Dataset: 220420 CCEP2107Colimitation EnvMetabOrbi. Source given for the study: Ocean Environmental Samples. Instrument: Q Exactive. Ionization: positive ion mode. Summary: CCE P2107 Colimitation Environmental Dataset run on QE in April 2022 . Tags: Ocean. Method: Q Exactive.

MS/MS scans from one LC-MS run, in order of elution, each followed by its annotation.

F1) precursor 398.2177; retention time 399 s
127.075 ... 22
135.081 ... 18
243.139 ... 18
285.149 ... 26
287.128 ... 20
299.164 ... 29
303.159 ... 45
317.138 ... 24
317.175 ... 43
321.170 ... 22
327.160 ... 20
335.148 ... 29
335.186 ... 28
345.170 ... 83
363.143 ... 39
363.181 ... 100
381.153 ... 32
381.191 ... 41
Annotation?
Ion C20H32NO7+, likely [M+NH4]+ of C20H28O7; structure open.

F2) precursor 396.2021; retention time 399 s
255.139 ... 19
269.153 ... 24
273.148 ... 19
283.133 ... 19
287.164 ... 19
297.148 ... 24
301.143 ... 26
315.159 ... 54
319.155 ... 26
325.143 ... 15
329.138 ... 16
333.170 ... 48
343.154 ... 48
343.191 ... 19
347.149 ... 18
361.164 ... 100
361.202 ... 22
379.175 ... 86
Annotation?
Ion C20H30NO7+, likely [M+NH4]+ of C20H26O7; structure open.

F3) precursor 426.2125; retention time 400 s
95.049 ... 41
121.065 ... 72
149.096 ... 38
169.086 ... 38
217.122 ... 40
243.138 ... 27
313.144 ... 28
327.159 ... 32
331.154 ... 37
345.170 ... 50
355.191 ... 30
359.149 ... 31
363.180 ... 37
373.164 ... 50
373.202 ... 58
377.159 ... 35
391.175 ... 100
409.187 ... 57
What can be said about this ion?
Ion C21H32NO8+, likely [M+NH4]+ of C21H28O8; structure open.

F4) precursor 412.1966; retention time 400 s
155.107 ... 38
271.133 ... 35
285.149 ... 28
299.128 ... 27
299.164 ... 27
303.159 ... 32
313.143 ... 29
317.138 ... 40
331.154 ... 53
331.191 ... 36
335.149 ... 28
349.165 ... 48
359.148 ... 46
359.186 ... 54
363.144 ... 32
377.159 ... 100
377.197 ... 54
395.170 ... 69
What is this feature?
Ion C20H30NO8+, likely [M+NH4]+ of C20H26O8; structure open.

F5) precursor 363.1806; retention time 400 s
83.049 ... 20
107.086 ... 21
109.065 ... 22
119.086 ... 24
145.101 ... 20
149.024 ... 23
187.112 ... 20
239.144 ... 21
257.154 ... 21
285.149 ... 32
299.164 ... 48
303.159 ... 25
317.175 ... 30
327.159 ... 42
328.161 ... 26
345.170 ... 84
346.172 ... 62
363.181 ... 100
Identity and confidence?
Ion C20H27O6+, likely [M+H]+ of C20H26O6; structure open.

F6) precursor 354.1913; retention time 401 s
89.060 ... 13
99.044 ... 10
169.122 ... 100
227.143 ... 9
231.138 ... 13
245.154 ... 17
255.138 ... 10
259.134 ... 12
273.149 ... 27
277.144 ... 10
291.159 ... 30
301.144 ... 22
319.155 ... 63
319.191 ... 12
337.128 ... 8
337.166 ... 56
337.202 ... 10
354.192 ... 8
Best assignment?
Ion C18H28NO6+, likely [M+NH4]+ of C18H24O6; structure open.

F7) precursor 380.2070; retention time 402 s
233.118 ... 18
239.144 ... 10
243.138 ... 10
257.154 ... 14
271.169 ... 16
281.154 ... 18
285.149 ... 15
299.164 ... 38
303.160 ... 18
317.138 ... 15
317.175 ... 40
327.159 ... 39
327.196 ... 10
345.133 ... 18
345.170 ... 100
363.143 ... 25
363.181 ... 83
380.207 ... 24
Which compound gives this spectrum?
Ion C20H30NO6+, likely [M+NH4]+ of C20H26O6; structure open.

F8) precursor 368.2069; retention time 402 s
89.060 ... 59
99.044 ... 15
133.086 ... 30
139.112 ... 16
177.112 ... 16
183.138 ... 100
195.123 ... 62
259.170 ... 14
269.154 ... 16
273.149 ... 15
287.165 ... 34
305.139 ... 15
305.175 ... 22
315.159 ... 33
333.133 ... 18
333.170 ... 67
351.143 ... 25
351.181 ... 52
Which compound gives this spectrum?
Ion C19H30NO6+, likely [M+NH4]+ of C19H26O6; structure open.
